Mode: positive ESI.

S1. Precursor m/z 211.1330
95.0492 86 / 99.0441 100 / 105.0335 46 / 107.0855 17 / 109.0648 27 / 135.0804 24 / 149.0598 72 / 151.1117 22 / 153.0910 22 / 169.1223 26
Composition C12H19O3+; not identified further. RT = 347 s.
Peak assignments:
m/z 169.1223 C10H17O2+ loss of C2H2O
m/z 153.0910 C9H13O2+ loss of C3H6O
m/z 151.1117 C10H15O+ loss of C2H4O2
m/z 149.0598 C9H9O2+ loss of C3H10O
m/z 135.0804 C9H11O+ loss of C3H8O2
m/z 109.0648 C7H9O+
m/z 107.0855 C8H11+
m/z 105.0335 C7H5O+
m/z 99.0441 C5H7O2+
m/z 95.0492 C6H7O+

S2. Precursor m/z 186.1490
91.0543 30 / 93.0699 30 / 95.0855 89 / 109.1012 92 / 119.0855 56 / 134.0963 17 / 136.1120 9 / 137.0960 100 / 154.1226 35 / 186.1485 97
Composition C10H20NO2+; not identified further. RT = 348 s.
Peak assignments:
m/z 186.1485 precursor
m/z 154.1226 C9H16NO+ loss of CH4O
m/z 137.0960 C9H13O+ loss of CH7NO
m/z 136.1120 C9H14N+ loss of CH6O2
m/z 134.0963 C9H12N+ loss of CH8O2
m/z 119.0855 C9H11+ loss of CH9NO2
m/z 109.1012 C8H13+ loss of C2H7NO2
m/z 95.0855 C7H11+ loss of C3H9NO2
m/z 93.0699 C7H9+ loss of C3H11NO2
m/z 91.0543 C7H7+ loss of C3H13NO2

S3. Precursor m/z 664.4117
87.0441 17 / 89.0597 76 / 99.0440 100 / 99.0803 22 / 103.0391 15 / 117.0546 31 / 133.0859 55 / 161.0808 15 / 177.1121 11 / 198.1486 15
C29H62NO15+; most likely C29H58O15 as [M+NH4]+. No structure assigned. RT = 349 s.
Peak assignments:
m/z 198.1486 C11H20NO2+
m/z 177.1121 C8H17O4+
m/z 161.0808 C7H13O4+
m/z 133.0859 C6H13O3+
m/z 117.0546 C5H9O3+
m/z 103.0391 C4H7O3+
m/z 99.0803 C6H11O+
m/z 99.0440 C5H7O2+
m/z 89.0597 C4H9O2+
m/z 87.0441 C4H7O2+

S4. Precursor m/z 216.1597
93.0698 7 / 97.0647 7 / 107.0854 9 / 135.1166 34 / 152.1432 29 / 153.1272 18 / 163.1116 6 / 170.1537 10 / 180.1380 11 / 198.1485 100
C11H22NO3+; most likely C11H21NO3 as [M+H]+. No structure assigned. RT = 349 s.
Structure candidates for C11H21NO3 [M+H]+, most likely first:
11-amino-11-oxoundecanoic acid, NC(=O)CCCCCCCCCC(=O)O (in silico): 0.19
11-amino-2-oxoundecanoic acid, NCCCCCCCCCC(=O)C(=O)O: 0.03
something else: 0.78
Peak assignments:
m/z 198.1485 C11H20NO2+ loss of H2O
m/z 180.1380 C11H18NO+ loss of 2 H2O
m/z 170.1537 C10H20NO+ loss of CH2O2
m/z 163.1116 C11H15O+ loss of 2 H2O + NH3
m/z 153.1272 C10H17O+ loss of CH5NO2
m/z 152.1432 C10H18N+ loss of CH2O2 + H2O
m/z 135.1166 C10H15+ loss of CH7NO3
m/z 107.0854 C8H11+
m/z 97.0647 C6H9O+
m/z 93.0698 C7H9+

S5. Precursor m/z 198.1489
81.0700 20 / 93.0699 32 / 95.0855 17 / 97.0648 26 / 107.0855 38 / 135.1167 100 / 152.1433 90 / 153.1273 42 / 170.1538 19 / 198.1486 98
Composition C11H20NO2+; not identified further. RT = 349 s.
Peak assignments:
m/z 198.1486 precursor
m/z 170.1538 C10H20NO+ loss of CO
m/z 153.1273 C10H17O+ loss of CH3NO
m/z 152.1433 C10H18N+ loss of CH2O2
m/z 135.1167 C10H15+ loss of CH5NO2
m/z 107.0855 C8H11+ loss of C3H9NO2
m/z 97.0648 C6H9O+
m/z 95.0855 C7H11+
m/z 93.0699 C7H9+
m/z 81.0700 C6H9+

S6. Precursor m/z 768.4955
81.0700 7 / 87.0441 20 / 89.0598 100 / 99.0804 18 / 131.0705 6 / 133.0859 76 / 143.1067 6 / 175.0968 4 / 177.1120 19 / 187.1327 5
C34H74NO17+; most likely C34H70O17 as [M+NH4]+. No structure assigned. Likely class: Organooxygen compounds. RT = 350 s.
Structure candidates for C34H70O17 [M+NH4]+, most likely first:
CCC(CO)(COCCOCCOCCOCCOCCOCCOCCO)COCCOCCOCCOCCOCCOCCOCCO (in silico): 0.07
CCC(COCCOCCOCCOCCO)(COCCOCCOCCOCCOCCO)COCCOCCOCCOCCOCCO (in silico): 0.04
something else: 0.89
Peak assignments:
m/z 187.1327 C10H19O3+
m/z 177.1120 C8H17O4+
m/z 143.1067 C8H15O2+
m/z 133.0859 C6H13O3+
m/z 131.0705 C6H11O3+
m/z 99.0804 C6H11O+
m/z 89.0598 C4H9O2+
m/z 87.0441 C4H7O2+
m/z 81.0700 C6H9+

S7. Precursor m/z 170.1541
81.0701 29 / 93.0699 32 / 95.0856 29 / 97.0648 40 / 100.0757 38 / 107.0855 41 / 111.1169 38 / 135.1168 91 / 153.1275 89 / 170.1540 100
Composition C10H20NO+; not identified further. RT = 350 s.
Peak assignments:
m/z 170.1540 precursor
m/z 153.1275 C10H17O+ loss of NH3
m/z 135.1168 C10H15+ loss of H2O + NH3
m/z 111.1169 C8H15+ loss of C2H5NO
m/z 107.0855 C8H11+ loss of C2H9NO
m/z 100.0757 C5H10NO+ loss of C5H10
m/z 97.0648 C6H9O+ loss of C4H11N
m/z 95.0856 C7H11+ loss of C3H9NO
m/z 93.0699 C7H9+ loss of C3H11NO
m/z 81.0701 C6H9+ loss of C4H11NO

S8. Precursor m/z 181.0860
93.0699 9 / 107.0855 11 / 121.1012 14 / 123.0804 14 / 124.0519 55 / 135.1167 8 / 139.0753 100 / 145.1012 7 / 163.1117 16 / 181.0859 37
C10H13O3+; most likely C10H12O3 as [M+H]+. No structure assigned. RT = 351 s.
Peak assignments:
m/z 181.0859 precursor
m/z 139.0753 C8H11O2+ loss of C2H2O
m/z 124.0519 C7H8O2+•
m/z 123.0804 C8H11O+ loss of C2H2O2
m/z 107.0855 C8H11+ loss of C2H2O3
m/z 93.0699 C7H9+ loss of C3H4O3

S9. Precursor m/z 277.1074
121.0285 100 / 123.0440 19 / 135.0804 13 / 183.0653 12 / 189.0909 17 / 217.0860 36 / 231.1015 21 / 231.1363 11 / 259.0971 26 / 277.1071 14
Composition C15H17O5+; not identified further. RT = 351 s.
Peak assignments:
m/z 277.1071 precursor
m/z 259.0971 C15H15O4+ loss of H2O
m/z 231.1015 C14H15O3+ loss of CH2O2
m/z 217.0860 C13H13O3+ loss of C2H4O2
m/z 189.0909 C12H13O2+ loss of C3H4O3
m/z 183.0653 C9H11O4+ loss of C6H6O
m/z 135.0804 C9H11O+
m/z 123.0440 C7H7O2+
m/z 121.0285 C7H5O2+

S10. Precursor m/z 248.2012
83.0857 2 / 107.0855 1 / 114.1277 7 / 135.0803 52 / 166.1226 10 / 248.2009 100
C16H26NO+; most likely C16H25NO as [M+H]+. No structure assigned. RT = 352 s.
Peak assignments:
m/z 248.2009 precursor
m/z 166.1226 C10H16NO+ loss of C6H10
m/z 135.0803 C9H11O+
m/z 114.1277 C7H16N+
m/z 83.0857 C6H11+

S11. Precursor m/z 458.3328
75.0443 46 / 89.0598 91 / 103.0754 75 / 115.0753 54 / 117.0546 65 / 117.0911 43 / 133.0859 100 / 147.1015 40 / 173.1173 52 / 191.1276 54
C21H48NO9+; most likely C21H44O9 as [M+NH4]+. No structure assigned. RT = 352 s.
Peak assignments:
m/z 191.1276 C9H19O4+
m/z 173.1173 C9H17O3+
m/z 147.1015 C7H15O3+
m/z 133.0859 C6H13O3+
m/z 117.0911 C6H13O2+
m/z 117.0546 C5H9O3+
m/z 115.0753 C6H11O2+
m/z 103.0754 C5H11O2+
m/z 89.0598 C4H9O2+
m/z 75.0443 C3H7O2+

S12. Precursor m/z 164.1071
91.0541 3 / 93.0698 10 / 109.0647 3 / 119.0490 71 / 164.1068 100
Composition C10H14NO+; not identified further. Likely class: Benzene and substituted derivatives. RT = 353 s.
Peak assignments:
m/z 164.1068 precursor
m/z 119.0490 C8H7O+ loss of C2H7N
m/z 93.0698 C7H9+ loss of C3H5NO

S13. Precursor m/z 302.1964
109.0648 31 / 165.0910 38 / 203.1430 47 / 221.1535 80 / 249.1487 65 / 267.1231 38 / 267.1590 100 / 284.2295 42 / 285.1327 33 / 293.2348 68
C15H28NO5+; most likely C15H24O5 as [M+NH4]+. No structure assigned. RT = 353 s.
Peak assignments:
m/z 267.1590 C15H23O4+ loss of H2O + NH3
m/z 249.1487 C15H21O3+ loss of 2 H2O + NH3
m/z 221.1535 C14H21O2+ loss of CH7NO3
m/z 203.1430 C14H19O+ loss of CH9NO4
m/z 165.0910 C10H13O2+
m/z 109.0648 C7H9O+

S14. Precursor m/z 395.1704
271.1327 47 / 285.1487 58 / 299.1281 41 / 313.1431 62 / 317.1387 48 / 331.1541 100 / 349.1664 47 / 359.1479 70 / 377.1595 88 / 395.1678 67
Composition C20H27O8+; not identified further. RT = 354 s.
Peak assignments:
m/z 395.1678 precursor
m/z 377.1595 C20H25O7+ loss of H2O
m/z 359.1479 C20H23O6+ loss of 2 H2O
m/z 331.1541 C19H23O5+ loss of CH2O2 + H2O
m/z 317.1387 C18H21O5+ loss of C2H6O3
m/z 313.1431 C19H21O4+ loss of CH6O4
m/z 299.1281 C18H19O4+ loss of C2H8O4
m/z 285.1487 C18H21O3+
m/z 271.1327 C17H19O3+

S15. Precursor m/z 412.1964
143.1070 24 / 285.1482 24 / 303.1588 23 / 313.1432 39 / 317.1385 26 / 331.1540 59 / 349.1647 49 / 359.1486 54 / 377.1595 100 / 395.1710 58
C20H30NO8+; most likely C20H26O8 as [M+NH4]+. No structure assigned. RT = 354 s.
Peak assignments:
m/z 395.1710 C20H27O8+ loss of NH3
m/z 377.1595 C20H25O7+ loss of H2O + NH3
m/z 359.1486 C20H23O6+ loss of 2 H2O + NH3
m/z 349.1647 C19H25O6+ loss of CH5NO2
m/z 331.1540 C19H23O5+ loss of CH7NO3
m/z 317.1385 C18H21O5+ loss of C2H9NO3
m/z 313.1432 C19H21O4+ loss of CH9NO4
m/z 303.1588 C18H23O4+
m/z 285.1482 C18H21O3+
m/z 143.1070 C8H15O2+

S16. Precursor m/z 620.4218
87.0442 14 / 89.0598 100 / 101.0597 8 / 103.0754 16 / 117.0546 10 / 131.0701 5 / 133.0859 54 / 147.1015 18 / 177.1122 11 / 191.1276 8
C28H62NO13+; most likely C28H58O13 as [M+NH4]+. No structure assigned. Likely class: Organooxygen compounds. RT = 355 s.
Peak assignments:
m/z 191.1276 C9H19O4+
m/z 177.1122 C8H17O4+
m/z 147.1015 C7H15O3+
m/z 133.0859 C6H13O3+
m/z 131.0701 C6H11O3+
m/z 117.0546 C5H9O3+
m/z 103.0754 C5H11O2+
m/z 101.0597 C5H9O2+
m/z 89.0598 C4H9O2+
m/z 87.0442 C4H7O2+

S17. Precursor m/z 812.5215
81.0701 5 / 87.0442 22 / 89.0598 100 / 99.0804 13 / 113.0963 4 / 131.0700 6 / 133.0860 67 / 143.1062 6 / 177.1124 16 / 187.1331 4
C36H78NO18+; most likely C36H74O18 as [M+NH4]+. No structure assigned. Likely class: Organooxygen compounds. RT = 355 s.
Structure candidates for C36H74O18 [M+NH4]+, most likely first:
CCC(COCCOCCOCCOCCOCCO)(COCCOCCOCCOCCOCCO)COCCOCCOCCOCCOCCO: 0.30
CCC(COCCOCCOCCOCCO)(COCCOCCOCCOCCO)COCCOCCOCCOCCOCCOCCOCCO (in silico): 0.05
CCC(CO)(COCCOCCOCCOCCOCCOCCOCCO)COCCOCCOCCOCCOCCOCCOCCOCCO (in silico): 0.04
something else: 0.61
Peak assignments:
m/z 177.1124 C8H17O4+
m/z 143.1062 C8H15O2+
m/z 133.0860 C6H13O3+
m/z 131.0700 C6H11O3+
m/z 99.0804 C6H11O+
m/z 89.0598 C4H9O2+
m/z 87.0442 C4H7O2+
m/z 81.0701 C6H9+

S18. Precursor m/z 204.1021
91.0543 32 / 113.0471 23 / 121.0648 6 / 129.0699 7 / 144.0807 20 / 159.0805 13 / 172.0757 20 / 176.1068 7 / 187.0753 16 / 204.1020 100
Composition C12H14NO2+; not identified further. RT = 358 s.
Peak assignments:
m/z 204.1020 precursor
m/z 187.0753 C12H11O2+ loss of NH3
m/z 176.1068 C11H14NO+ loss of CO
m/z 172.0757 C11H10NO+ loss of CH4O
m/z 159.0805 C11H11O+ loss of CH3NO
m/z 144.0807 C10H10N+ loss of C2H4O2
m/z 129.0699 C10H9+ loss of C2H5NO2
m/z 121.0648 C8H9O+ loss of C4H5NO
m/z 91.0543 C7H7+

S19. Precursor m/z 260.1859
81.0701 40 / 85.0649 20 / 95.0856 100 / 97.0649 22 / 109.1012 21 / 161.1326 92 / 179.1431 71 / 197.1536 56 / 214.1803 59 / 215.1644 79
Composition C13H26NO4+; not identified further. RT = 360 s.
Peak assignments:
m/z 215.1644 C12H23O3+ loss of CH3NO
m/z 214.1803 C12H24NO2+ loss of CH2O2
m/z 197.1536 C12H21O2+ loss of CH5NO2
m/z 179.1431 C12H19O+ loss of CH7NO3
m/z 161.1326 C12H17+ loss of CH9NO4
m/z 109.1012 C8H13+
m/z 97.0649 C6H9O+
m/z 95.0856 C7H11+
m/z 85.0649 C5H9O+
m/z 81.0701 C6H9+

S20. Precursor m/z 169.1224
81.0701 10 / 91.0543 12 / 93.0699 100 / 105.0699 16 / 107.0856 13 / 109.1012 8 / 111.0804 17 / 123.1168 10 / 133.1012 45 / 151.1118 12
C10H17O2+; most likely C10H16O2 as [M+H]+. No structure assigned. RT = 361 s.
Peak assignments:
m/z 151.1118 C10H15O+ loss of H2O
m/z 133.1012 C10H13+ loss of 2 H2O
m/z 123.1168 C9H15+ loss of CH2O2
m/z 111.0804 C7H11O+ loss of C3H6O
m/z 109.1012 C8H13+ loss of C2H4O2
m/z 107.0856 C8H11+ loss of C2H6O2
m/z 105.0699 C8H9+ loss of C2H8O2
m/z 93.0699 C7H9+ loss of C3H8O2
m/z 91.0543 C7H7+ loss of C3H10O2
m/z 81.0701 C6H9+ loss of C4H8O2

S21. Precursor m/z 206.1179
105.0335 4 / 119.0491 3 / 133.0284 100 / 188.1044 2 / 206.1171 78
Composition C12H16NO2+; not identified further. Likely class: Benzene and substituted derivatives. RT = 362 s.
Peak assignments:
m/z 206.1171 precursor
m/z 133.0284 C8H5O2+ loss of C4H11N

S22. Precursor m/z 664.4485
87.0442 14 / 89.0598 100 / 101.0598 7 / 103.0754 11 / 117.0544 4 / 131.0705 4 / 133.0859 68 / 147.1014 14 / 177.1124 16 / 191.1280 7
C30H66NO14+; most likely C30H62O14 as [M+NH4]+. No structure assigned. Likely class: Organooxygen compounds. RT = 362 s.
Peak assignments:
m/z 191.1280 C9H19O4+
m/z 177.1124 C8H17O4+
m/z 147.1014 C7H15O3+
m/z 133.0859 C6H13O3+
m/z 131.0705 C6H11O3+
m/z 103.0754 C5H11O2+
m/z 101.0598 C5H9O2+
m/z 89.0598 C4H9O2+
m/z 87.0442 C4H7O2+

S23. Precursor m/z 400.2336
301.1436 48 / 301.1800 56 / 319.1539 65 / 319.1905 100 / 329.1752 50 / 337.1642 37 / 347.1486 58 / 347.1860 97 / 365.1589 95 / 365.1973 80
C20H34NO7+; most likely C20H30O7 as [M+NH4]+. No structure assigned. RT = 363 s.
Peak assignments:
m/z 347.1860 C20H27O5+ loss of 2 H2O + NH3
m/z 337.1642 C18H25O6+ loss of C2H9NO
m/z 329.1752 C20H25O4+ loss of H9NO3
m/z 319.1905 C19H27O4+ loss of CH7NO3
m/z 319.1539 C18H23O5+ loss of C2H11NO2
m/z 301.1800 C19H25O3+ loss of CH9NO4
m/z 301.1436 C18H21O4+ loss of C2H13NO3

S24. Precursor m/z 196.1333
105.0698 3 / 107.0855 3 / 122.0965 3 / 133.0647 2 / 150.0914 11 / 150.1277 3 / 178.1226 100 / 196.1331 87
Composition C11H18NO2+; not identified further. RT = 363 s.
Peak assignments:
m/z 196.1331 precursor
m/z 178.1226 C11H16NO+ loss of H2O
m/z 150.0914 C9H12NO+ loss of C2H6O

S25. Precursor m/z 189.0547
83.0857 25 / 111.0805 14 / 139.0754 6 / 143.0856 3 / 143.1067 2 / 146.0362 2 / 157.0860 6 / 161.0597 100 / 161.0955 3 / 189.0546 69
Composition C11H9O3+; not identified further. Likely class: Naphthalenes. RT = 363 s.
Structure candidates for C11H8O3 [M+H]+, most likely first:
4-Methoxy-1,2-naphthoquinone, COC1=CC(=O)C(=O)c2ccccc21: 0.19
2-Methoxy-1,4-naphthoquinone, COC1=CC(=O)c2ccccc2C1=O: 0.11
something else: 0.70
Peak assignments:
m/z 189.0546 precursor
m/z 161.0597 C10H9O2+ loss of CO

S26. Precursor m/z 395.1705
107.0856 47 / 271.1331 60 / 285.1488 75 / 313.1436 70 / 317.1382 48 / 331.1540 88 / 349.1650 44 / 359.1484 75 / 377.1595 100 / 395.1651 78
Not annotated. RT = 363 s

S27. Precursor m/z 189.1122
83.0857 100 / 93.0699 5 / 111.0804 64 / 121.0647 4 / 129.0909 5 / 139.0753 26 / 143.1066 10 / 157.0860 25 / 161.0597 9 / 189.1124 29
C9H17O4+; most likely C9H16O4 as [M+H]+. No structure assigned. RT = 365 s.
Structure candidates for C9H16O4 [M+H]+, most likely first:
Suberic acid monomethyl ester, COC(=O)CCCCCCC(=O)O: 0.52
Azelaic acid, O=C(O)CCCCCCCC(=O)O: 0.10
something else: 0.38
Peak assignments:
m/z 189.1124 precursor
m/z 157.0860 C8H13O3+ loss of CH4O
m/z 143.1066 C8H15O2+ loss of CH2O2
m/z 139.0753 C8H11O2+ loss of CH6O2
m/z 129.0909 C7H13O2+ loss of C2H4O2
m/z 111.0804 C7H11O+ loss of C2H6O3
m/z 93.0699 C7H9+ loss of C2H8O4
m/z 83.0857 C6H11+

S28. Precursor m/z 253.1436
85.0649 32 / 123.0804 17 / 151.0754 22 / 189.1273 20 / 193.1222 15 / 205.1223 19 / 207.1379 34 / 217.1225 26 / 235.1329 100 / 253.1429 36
C14H21O4+; most likely C14H20O4 as [M+H]+. No structure assigned. RT = 366 s.
Peak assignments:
m/z 253.1429 precursor
m/z 235.1329 C14H19O3+ loss of H2O
m/z 217.1225 C14H17O2+ loss of 2 H2O
m/z 207.1379 C13H19O2+ loss of CH2O2
m/z 205.1223 C13H17O2+ loss of CH4O2
m/z 193.1222 C12H17O2+ loss of C2H4O2
m/z 189.1273 C13H17O+ loss of CH2O2 + H2O
m/z 151.0754 C9H11O2+
m/z 123.0804 C8H11O+
m/z 85.0649 C5H9O+

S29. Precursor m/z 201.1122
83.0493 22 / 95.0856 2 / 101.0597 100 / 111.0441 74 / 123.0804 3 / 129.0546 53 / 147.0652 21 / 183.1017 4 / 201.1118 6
Composition C10H17O4+; not identified further. RT = 366 s.
Peak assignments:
m/z 201.1118 precursor
m/z 183.1017 C10H15O3+ loss of H2O
m/z 147.0652 C6H11O4+ loss of C4H6
m/z 129.0546 C6H9O3+ loss of C4H8O
m/z 111.0441 C6H7O2+ loss of C4H10O2
m/z 101.0597 C5H9O2+
m/z 83.0493 C5H7O+

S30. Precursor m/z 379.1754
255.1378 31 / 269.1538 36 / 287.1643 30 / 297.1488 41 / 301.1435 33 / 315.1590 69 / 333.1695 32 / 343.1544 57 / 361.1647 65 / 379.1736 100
C20H27O7+; most likely C20H26O7 as [M+H]+. No structure assigned. RT = 367 s.
Peak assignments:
m/z 379.1736 precursor
m/z 361.1647 C20H25O6+ loss of H2O
m/z 343.1544 C20H23O5+ loss of 2 H2O
m/z 333.1695 C19H25O5+ loss of CH2O2
m/z 315.1590 C19H23O4+ loss of CH2O2 + H2O
m/z 301.1435 C18H21O4+ loss of C2H6O3
m/z 297.1488 C19H21O3+ loss of CH6O4
m/z 287.1643 C18H23O3+ loss of C2H4O4
m/z 269.1538 C18H21O2+
m/z 255.1378 C17H19O2+

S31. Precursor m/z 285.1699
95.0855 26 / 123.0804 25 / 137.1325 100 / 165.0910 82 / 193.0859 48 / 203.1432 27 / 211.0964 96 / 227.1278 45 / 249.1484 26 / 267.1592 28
Composition C15H25O5+; not identified further. RT = 368 s.
Peak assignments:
m/z 267.1592 C15H23O4+ loss of H2O
m/z 249.1484 C15H21O3+ loss of 2 H2O
m/z 227.1278 C12H19O4+ loss of C3H6O
m/z 211.0964 C11H15O4+ loss of C4H10O
m/z 203.1432 C14H19O+ loss of CH6O4
m/z 165.0910 C10H13O2+
m/z 137.1325 C10H17+
m/z 123.0804 C8H11O+
m/z 95.0855 C7H11+

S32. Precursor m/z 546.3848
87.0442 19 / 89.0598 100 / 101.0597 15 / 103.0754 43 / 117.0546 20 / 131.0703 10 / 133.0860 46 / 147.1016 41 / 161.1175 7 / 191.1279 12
C25H56NO11+; most likely C25H52O11 as [M+NH4]+. No structure assigned. Likely class: Organooxygen compounds. RT = 369 s.
Peak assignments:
m/z 191.1279 C9H19O4+
m/z 161.1175 C8H17O3+
m/z 147.1016 C7H15O3+
m/z 133.0860 C6H13O3+
m/z 131.0703 C6H11O3+
m/z 117.0546 C5H9O3+
m/z 103.0754 C5H11O2+
m/z 101.0597 C5H9O2+
m/z 89.0598 C4H9O2+
m/z 87.0442 C4H7O2+

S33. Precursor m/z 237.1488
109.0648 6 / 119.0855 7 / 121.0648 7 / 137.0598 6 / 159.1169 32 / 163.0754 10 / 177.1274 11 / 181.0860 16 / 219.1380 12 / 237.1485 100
Composition C14H21O3+; not identified further. RT = 369 s.
Peak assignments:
m/z 237.1485 precursor
m/z 219.1380 C14H19O2+ loss of H2O
m/z 181.0860 C10H13O3+ loss of C4H8
m/z 177.1274 C12H17O+ loss of C2H4O2
m/z 163.0754 C10H11O2+ loss of C4H10O
m/z 159.1169 C12H15+ loss of C2H6O3
m/z 137.0598 C8H9O2+
m/z 121.0648 C8H9O+
m/z 119.0855 C9H11+
m/z 109.0648 C7H9O+

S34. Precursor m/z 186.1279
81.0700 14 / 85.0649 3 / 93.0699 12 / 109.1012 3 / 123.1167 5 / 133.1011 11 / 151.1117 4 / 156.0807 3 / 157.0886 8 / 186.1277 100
C13H16N+; most likely C13H15N as [M+H]+. No structure assigned. RT = 371 s.
Peak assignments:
m/z 186.1277 precursor
m/z 157.0886 C11H11N+•
m/z 156.0807 C11H10N+ loss of C2H6
m/z 133.1011 C10H13+ loss of C3H3N
m/z 109.1012 C8H13+ loss of C5H3N
m/z 93.0699 C7H9+ loss of C6H7N
m/z 81.0700 C6H9+

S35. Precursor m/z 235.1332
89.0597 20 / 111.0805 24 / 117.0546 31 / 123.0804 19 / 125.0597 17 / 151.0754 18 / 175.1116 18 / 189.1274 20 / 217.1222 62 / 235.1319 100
C14H19O3+; most likely C14H18O3 as [M+H]+. No structure assigned. RT = 371 s.
Structure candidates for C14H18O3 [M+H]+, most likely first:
CC12CCCCC13OC(C2=O)C1(C=CCC1)O3: 0.04
O=C1CCCC=C1CCC1=C(O)CCCC1=O: 0.04
CC1=C2CC3C(=O)CCCC3(C)CC2OC1=O: 0.03
something else: 0.89
Peak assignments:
m/z 235.1319 precursor
m/z 217.1222 C14H17O2+ loss of H2O
m/z 189.1274 C13H17O+ loss of CH2O2
m/z 175.1116 C12H15O+ loss of C2H4O2
m/z 151.0754 C9H11O2+ loss of C5H8O
m/z 125.0597 C7H9O2+
m/z 123.0804 C8H11O+
m/z 117.0546 C5H9O3+
m/z 111.0805 C7H11O+

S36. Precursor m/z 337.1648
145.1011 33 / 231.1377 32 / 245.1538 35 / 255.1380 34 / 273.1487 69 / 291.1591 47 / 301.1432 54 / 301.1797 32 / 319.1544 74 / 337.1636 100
C18H25O6+; most likely C18H24O6 as [M+H]+. No structure assigned. RT = 371 s.
Peak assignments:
m/z 337.1636 precursor
m/z 319.1544 C18H23O5+ loss of H2O
m/z 301.1432 C18H21O4+ loss of 2 H2O
m/z 291.1591 C17H23O4+ loss of CH2O2
m/z 273.1487 C17H21O3+ loss of CH2O2 + H2O
m/z 255.1380 C17H19O2+ loss of CH6O4
m/z 245.1538 C16H21O2+ loss of C2H4O4
m/z 231.1377 C15H19O2+
m/z 145.1011 C11H13+

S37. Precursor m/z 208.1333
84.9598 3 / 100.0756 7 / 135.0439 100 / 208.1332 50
Composition C12H18NO2+; not identified further. Likely class: Benzene and substituted derivatives. RT = 372 s.
Peak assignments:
m/z 208.1332 precursor
m/z 135.0439 C8H7O2+ loss of C4H11N
m/z 100.0756 C5H10NO+

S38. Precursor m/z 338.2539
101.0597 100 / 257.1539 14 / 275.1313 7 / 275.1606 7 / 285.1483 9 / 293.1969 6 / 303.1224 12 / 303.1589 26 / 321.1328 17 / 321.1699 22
C16H36NO6+; most likely C16H32O6 as [M+NH4]+. No structure assigned. RT = 373 s.
Peak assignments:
m/z 293.1969 C14H29O6+ loss of C2H7N
m/z 101.0597 C5H9O2+

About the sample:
Source given for the study: environmental samples
Acquired on: Q Exactive
Preparation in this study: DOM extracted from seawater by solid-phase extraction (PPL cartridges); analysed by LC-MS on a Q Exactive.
Extract: solid-phase extraction (PPL)
Method: Q Exactive LC-MS
Setting: coral reef
Material: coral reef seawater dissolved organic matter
Data set: DOM - Curacao Coral Reef
Keywords: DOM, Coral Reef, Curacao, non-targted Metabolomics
